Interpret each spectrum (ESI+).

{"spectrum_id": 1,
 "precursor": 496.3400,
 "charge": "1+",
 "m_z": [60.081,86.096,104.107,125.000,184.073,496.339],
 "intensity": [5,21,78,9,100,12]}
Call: lysophosphatidylcholine; LPC 16:0; C24H50NO7P; [M+H]+. tR 7.9 min. Collision energy 35.
Assigned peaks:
- 60.081: C3H10N+
- 86.096: C5H12N+
- 104.107: C5H14NO+
- 125.000: C2H6O4P+
- 184.073: C5H15NO4P+
- 496.339: precursor

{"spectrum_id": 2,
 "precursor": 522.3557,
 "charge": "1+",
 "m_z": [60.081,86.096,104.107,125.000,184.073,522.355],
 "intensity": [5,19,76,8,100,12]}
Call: lysophosphatidylcholine; LPC 18:1; C26H52NO7P; [M+H]+. tR 7.9 min. Collision energy 35.
Assigned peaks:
- 60.081: C3H10N+
- 86.096: C5H12N+
- 104.107: C5H14NO+
- 125.000: C2H6O4P+
- 184.073: C5H15NO4P+
- 522.355: precursor

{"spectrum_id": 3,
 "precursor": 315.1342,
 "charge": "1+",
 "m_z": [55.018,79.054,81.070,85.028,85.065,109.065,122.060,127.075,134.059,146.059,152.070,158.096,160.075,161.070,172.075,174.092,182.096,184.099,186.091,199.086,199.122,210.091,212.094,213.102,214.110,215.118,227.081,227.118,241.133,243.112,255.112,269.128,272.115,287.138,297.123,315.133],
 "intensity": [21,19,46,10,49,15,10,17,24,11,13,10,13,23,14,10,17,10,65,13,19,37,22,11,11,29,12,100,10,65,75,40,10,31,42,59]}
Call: The ion is C17H19N2O4+. tR 8.0 min. Collision energy 35.
Assigned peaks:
- 55.018: C3H3O+
- 79.054: C6H7+
- 81.070: C6H9+
- 85.028: C4H5O2+
- 85.065: C5H9O+
- 109.065: C7H9O+
- 122.060: C7H8NO+ (loss of C10H11NO3)
- 127.075: C7H11O2+ (loss of C10H8N2O2)
- 134.059: C8H8NO+ (loss of C9H11NO3)
- 146.059: C9H8NO+ (loss of C8H11NO3)
- 152.070: C8H10NO2+ (loss of C9H9NO2)
- 158.096: C11H12N+ (loss of C6H7NO4)
- 160.075: C10H10NO+ (loss of C7H9NO3)
- 161.070: C9H9N2O+ (loss of C8H10O3)
- 172.075: C11H10NO+ (loss of C6H9NO3)
- 174.092: C11H12NO+ (loss of C6H7NO3)
- 182.096: C13H12N+ (loss of C4H7NO4)
- 184.099: C12H12N2+•
- 186.091: C12H12NO+ (loss of C5H7NO3)
- 199.086: C12H11N2O+ (loss of C5H8O3)
- 199.122: C13H15N2+ (loss of C4H4O4)
- 210.091: C14H12NO+ (loss of C3H7NO3)
- 212.094: C13H12N2O+•
- 213.102: C13H13N2O+ (loss of C4H6O3)
- 214.110: C13H14N2O+•
- 215.118: C13H15N2O+ (loss of C4H4O3)
- 227.081: C13H11N2O2+ (loss of C4H8O2)
- 227.118: C14H15N2O+ (loss of C3H4O3)
- 241.133: C15H17N2O+ (loss of C2H2O3)
- 243.112: C14H15N2O2+ (loss of C3H4O2)
- 255.112: C15H15N2O2+ (loss of C2H4O2)
- 269.128: C16H17N2O2+ (loss of CH2O2)
- 287.138: C16H19N2O3+ (loss of CO)
- 297.123: C17H17N2O3+ (loss of H2O)
- 315.133: precursor

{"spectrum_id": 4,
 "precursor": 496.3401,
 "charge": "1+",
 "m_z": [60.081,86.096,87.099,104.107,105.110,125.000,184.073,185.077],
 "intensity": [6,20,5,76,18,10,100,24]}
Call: [M+H]+ of LPC 16:0, C24H50NO7P (rule-based lipid annotation). tR 8.0 min. Collision energy 35.
Assigned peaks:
- 60.081: C3H10N+
- 86.096: C5H12N+
- 104.107: C5H14NO+
- 125.000: C2H6O4P+
- 184.073: C5H15NO4P+

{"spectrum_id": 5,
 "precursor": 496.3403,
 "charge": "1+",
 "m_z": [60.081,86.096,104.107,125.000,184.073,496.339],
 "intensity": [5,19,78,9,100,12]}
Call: [M+H]+ of LPC 16:0, C24H50NO7P (rule-based lipid annotation). tR 8.0 min. Collision energy 35.
Assigned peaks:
- 60.081: C3H10N+
- 86.096: C5H12N+
- 104.107: C5H14NO+
- 125.000: C2H6O4P+
- 184.073: C5H15NO4P+
- 496.339: precursor

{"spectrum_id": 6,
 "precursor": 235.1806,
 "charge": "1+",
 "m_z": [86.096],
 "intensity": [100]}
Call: Ion C14H23N2O+, likely [M+H]+ of C14H22N2O; structure open. tR 7.8 min. Collision energy 35.
Assigned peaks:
- 86.096: C5H12N+ (loss of C9H11NO)

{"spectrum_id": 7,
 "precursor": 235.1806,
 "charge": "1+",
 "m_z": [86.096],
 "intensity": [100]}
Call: Ion C14H23N2O+, likely [M+H]+ of C14H22N2O; structure open. tR 8.0 min. Collision energy 35.
Assigned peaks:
- 86.096: C5H12N+ (loss of C9H11NO)

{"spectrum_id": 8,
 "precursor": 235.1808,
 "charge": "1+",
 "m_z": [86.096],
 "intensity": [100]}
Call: Ion C14H23N2O+, likely [M+H]+ of C14H22N2O; structure open. tR 8.0 min. Collision energy 35.
Assigned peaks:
- 86.096: C5H12N+ (loss of C9H11NO)

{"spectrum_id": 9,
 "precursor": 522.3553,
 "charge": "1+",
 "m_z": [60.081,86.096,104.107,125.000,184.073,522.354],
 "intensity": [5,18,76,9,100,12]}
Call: LPC 18:1, C26H52NO7P, [M+H]+; lysophosphatidylcholine by its class-specific fragments. Double-bond position and branching are not determined. tR 7.8 min. Collision energy 35.
Assigned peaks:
- 60.081: C3H10N+
- 86.096: C5H12N+
- 104.107: C5H14NO+
- 125.000: C2H6O4P+
- 184.073: C5H15NO4P+
- 522.354: precursor

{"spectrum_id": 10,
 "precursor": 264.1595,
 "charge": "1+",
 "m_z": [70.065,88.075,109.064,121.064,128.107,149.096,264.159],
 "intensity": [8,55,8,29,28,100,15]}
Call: The ion is C15H22NO3+. Class: Organooxygen compounds. tR 7.9 min. Collision energy 35.
Assigned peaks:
- 70.065: C4H8N+ (loss of C11H14O3)
- 88.075: C4H10NO+ (loss of C11H12O2)
- 109.064: C7H9O+ (loss of C8H13NO2)
- 121.064: C8H9O+ (loss of C7H13NO2)
- 128.107: C7H14NO+ (loss of C8H8O2)
- 149.096: C10H13O+ (loss of C5H9NO2)
- 264.159: precursor

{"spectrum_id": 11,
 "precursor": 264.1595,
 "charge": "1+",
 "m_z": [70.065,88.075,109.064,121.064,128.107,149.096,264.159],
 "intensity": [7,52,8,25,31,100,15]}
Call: The ion is C15H22NO3+. Class: Organooxygen compounds. tR 7.8 min. Collision energy 35.
Assigned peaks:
- 70.065: C4H8N+ (loss of C11H14O3)
- 88.075: C4H10NO+ (loss of C11H12O2)
- 109.064: C7H9O+ (loss of C8H13NO2)
- 121.064: C8H9O+ (loss of C7H13NO2)
- 128.107: C7H14NO+ (loss of C8H8O2)
- 149.096: C10H13O+ (loss of C5H9NO2)
- 264.159: precursor

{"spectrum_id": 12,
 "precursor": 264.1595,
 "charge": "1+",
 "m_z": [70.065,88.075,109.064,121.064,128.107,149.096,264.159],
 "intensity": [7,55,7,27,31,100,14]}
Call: The ion is C15H22NO3+. Class: Organooxygen compounds. tR 8.0 min. Collision energy 35.
Assigned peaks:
- 70.065: C4H8N+ (loss of C11H14O3)
- 88.075: C4H10NO+ (loss of C11H12O2)
- 109.064: C7H9O+ (loss of C8H13NO2)
- 121.064: C8H9O+ (loss of C7H13NO2)
- 128.107: C7H14NO+ (loss of C8H8O2)
- 149.096: C10H13O+ (loss of C5H9NO2)
- 264.159: precursor

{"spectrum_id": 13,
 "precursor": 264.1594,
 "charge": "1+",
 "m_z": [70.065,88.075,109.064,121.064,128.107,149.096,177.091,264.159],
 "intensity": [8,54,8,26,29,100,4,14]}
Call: The ion is C15H22NO3+. Class: Organooxygen compounds. tR 8.0 min. Collision energy 35.
Assigned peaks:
- 70.065: C4H8N+ (loss of C11H14O3)
- 88.075: C4H10NO+ (loss of C11H12O2)
- 109.064: C7H9O+ (loss of C8H13NO2)
- 121.064: C8H9O+ (loss of C7H13NO2)
- 128.107: C7H14NO+ (loss of C8H8O2)
- 149.096: C10H13O+ (loss of C5H9NO2)
- 177.091: C11H13O2+ (loss of C4H9NO)
- 264.159: precursor

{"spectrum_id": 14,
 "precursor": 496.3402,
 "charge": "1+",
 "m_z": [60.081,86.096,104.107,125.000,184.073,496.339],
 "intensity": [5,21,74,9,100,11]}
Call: Lipid: LPC 16:0 (C24H50NO7P, [M+H]+). The spectrum gives chain length, not branching or attachment site. tR 7.8 min. Collision energy 35.
Assigned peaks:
- 60.081: C3H10N+
- 86.096: C5H12N+
- 104.107: C5H14NO+
- 125.000: C2H6O4P+
- 184.073: C5H15NO4P+
- 496.339: precursor

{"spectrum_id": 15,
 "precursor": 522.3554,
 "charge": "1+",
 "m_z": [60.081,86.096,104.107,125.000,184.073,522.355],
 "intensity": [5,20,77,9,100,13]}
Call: [M+H]+ of LPC 18:1, C26H52NO7P (rule-based lipid annotation). tR 8.0 min. Collision energy 35.
Assigned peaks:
- 60.081: C3H10N+
- 86.096: C5H12N+
- 104.107: C5H14NO+
- 125.000: C2H6O4P+
- 184.073: C5H15NO4P+
- 522.355: precursor

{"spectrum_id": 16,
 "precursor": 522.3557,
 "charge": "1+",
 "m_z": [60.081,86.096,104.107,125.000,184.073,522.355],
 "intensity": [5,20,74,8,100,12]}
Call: lysophosphatidylcholine; LPC 18:1; C26H52NO7P; [M+H]+. Double-bond position and branching are not determined. tR 8.0 min. Collision energy 35.
Assigned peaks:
- 60.081: C3H10N+
- 86.096: C5H12N+
- 104.107: C5H14NO+
- 125.000: C2H6O4P+
- 184.073: C5H15NO4P+
- 522.355: precursor

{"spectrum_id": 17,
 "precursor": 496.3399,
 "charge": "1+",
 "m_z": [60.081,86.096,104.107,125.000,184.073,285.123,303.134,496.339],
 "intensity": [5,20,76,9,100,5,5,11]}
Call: Fragments are those of a lysophosphatidylcholine. Mass fits LPC 16:0, C24H50NO7P, as [M+H]+. tR 7.8 min. Collision energy 35.
Assigned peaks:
- 60.081: C3H10N+
- 86.096: C5H12N+
- 104.107: C5H14NO+
- 125.000: C2H6O4P+
- 184.073: C5H15NO4P+
- 496.339: precursor

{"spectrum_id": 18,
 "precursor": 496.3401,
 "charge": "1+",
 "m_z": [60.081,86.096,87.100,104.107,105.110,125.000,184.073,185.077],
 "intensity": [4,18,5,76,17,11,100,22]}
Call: [M+H]+ of LPC 16:0, C24H50NO7P (rule-based lipid annotation). tR 8.0 min. Collision energy 35.
Assigned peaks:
- 60.081: C3H10N+
- 86.096: C5H12N+
- 104.107: C5H14NO+
- 125.000: C2H6O4P+
- 184.073: C5H15NO4P+

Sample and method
Organism or sample type: Homo sapiens
Mass spectrometer: Thermo Orbitrap Fusion Lumos Tribrid
Treatment: CD19 CAR T cell therapy
Clinical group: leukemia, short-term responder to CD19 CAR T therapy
Material: bone marrow serum
Method: reversed-phase positive
Time: day 28 after CAR T infusion
Sample: sample source: Bone marrow serum
Study: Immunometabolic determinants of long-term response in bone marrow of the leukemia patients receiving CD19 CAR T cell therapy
